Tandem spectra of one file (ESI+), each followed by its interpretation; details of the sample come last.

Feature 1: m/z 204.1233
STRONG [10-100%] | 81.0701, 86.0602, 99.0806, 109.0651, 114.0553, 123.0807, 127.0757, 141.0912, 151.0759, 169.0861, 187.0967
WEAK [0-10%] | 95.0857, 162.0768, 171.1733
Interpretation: The ion is C9H18NO4+. Eluted at 0.6 min.
Assigned peaks: 187.0967 C9H15O4+; 169.0861 C9H13O3+; 162.0768 C6H12NO4+; 151.0759 C9H11O2+; 141.0912 C8H13O2+; 127.0757 C7H11O2+; 123.0807 C8H11O+; 109.0651 C7H9O+; 99.0806 C6H11O+; 95.0857 C7H11+; 81.0701 C6H9+

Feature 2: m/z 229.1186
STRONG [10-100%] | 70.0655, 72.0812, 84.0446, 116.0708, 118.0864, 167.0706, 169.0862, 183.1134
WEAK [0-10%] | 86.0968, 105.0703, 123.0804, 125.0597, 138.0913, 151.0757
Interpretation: Likely formula C10H16N2O4 ([M+H]+, ion C10H17N2O4+). Class: Carboxylic acids and derivatives. Eluted at 0.6 min.
Ranked candidates for C10H16N2O4 [M+H]+: 0.30 Pyroglutamylvaline, CC(C)C(NC(=O)C1CCC(=O)N1)C(=O)O; 0.05 3-(3,6-dioxo-5-propan-2-ylpiperazin-2-yl)propanoic acid, CC(C)C1NC(=O)C(CCC(=O)O)NC1=O; 0.65 none of these
Assigned peaks: 183.1134 C9H15N2O2+; 169.0862 C9H13O3+; 167.0706 C9H11O3+; 151.0757 C9H11O2+; 138.0913 C8H12NO+; 125.0597 C7H9O2+; 123.0804 C8H11O+; 118.0864 C5H12NO2+; 116.0708 C5H10NO2+; 86.0968 C5H12N+; 84.0446 C4H6NO+; 72.0812 C4H10N+; 70.0655 C4H8N+

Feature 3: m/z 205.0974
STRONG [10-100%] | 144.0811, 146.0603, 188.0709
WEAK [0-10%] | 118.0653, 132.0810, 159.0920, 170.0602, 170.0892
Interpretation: Level 2: Tryptophan | C11H12N2O2 | [M+H]+ | NC(Cc1c[nH]c2ccccc12)C(=O)O Ambiguous: O=C(O)CNCc1c[nH]c2ccccc12 fits too. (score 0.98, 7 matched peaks). Eluted at 0.8 min.
Assigned peaks: 188.0709 C11H10NO2+; 170.0602 C11H8NO+; 159.0920 C10H11N2+; 146.0603 C9H8NO+; 144.0811 C10H10N+; 132.0810 C9H10N+; 118.0653 C8H8N+

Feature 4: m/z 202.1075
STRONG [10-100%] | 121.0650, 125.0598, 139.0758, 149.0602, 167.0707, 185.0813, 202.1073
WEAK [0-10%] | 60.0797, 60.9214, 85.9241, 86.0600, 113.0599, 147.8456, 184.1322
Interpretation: The ion is C9H16NO4+. Eluted at 0.8 min.
Assigned peaks: 202.1073 precursor; 185.0813 C9H13O4+; 167.0707 C9H11O3+; 149.0602 C9H9O2+; 139.0758 C8H11O2+; 125.0598 C7H9O2+; 121.0650 C8H9O+; 113.0599 C6H9O2+

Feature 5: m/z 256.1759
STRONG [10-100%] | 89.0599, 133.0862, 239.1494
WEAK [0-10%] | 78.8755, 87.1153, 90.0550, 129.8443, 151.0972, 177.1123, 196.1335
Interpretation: C10H22O6, seen as [M+NH4]+; assigned to pentaethylene glycol, OCCOCCOCCOCCOCCO. Class: Organooxygen compounds. Eluted at 0.8 min.
Ranked candidates for C10H22O6 [M+NH4]+: 0.91 pentaethylene glycol, OCCOCCOCCOCCOCCO; 0.09 none of these
Assigned peaks: 239.1494 C10H23O6+; 177.1123 C8H17O4+ (*CCOCCOCCOCCO); 151.0972 C6H15O4+ (*OCCOCCOCCO); 133.0862 C6H13O3+ (*CCOCCOCCO); 89.0599 C4H9O2+ (*CCOCCO)

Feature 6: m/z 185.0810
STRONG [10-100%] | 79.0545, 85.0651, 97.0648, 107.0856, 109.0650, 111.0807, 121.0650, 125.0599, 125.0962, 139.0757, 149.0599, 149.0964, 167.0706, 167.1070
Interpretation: Likely formula C9H12O4 ([M+H]+, ion C9H13O4+). Eluted at 0.9 min.
Assigned peaks: 167.0706 C9H11O3+; 149.0599 C9H9O2+; 139.0757 C8H11O2+; 125.0599 C7H9O2+; 121.0650 C8H9O+; 111.0807 C7H11O+; 109.0650 C7H9O+; 107.0856 C8H11+; 97.0648 C6H9O+; 85.0651 C5H9O+; 79.0545 C6H7+

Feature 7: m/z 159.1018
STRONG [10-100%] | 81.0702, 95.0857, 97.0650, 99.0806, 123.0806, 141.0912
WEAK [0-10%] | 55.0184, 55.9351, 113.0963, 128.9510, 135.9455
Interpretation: Likely formula C8H14O3 ([M+H]+, ion C8H15O3+). Eluted at 0.9 min.
Assigned peaks: 141.0912 C8H13O2+; 123.0806 C8H11O+; 113.0963 C7H13O+; 99.0806 C6H11O+; 97.0650 C6H9O+; 95.0857 C7H11+; 81.0702 C6H9+

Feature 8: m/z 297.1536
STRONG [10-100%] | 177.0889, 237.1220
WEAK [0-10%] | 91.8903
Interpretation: Unknown. Eluted at 1.0 min.

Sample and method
Organism or sample type: Homo sapiens
Instrument: Q Exactive
Material: skin swab
Study: Pharm vs Control Skin study
Keywords: Skin, Metabolomics, Drugs
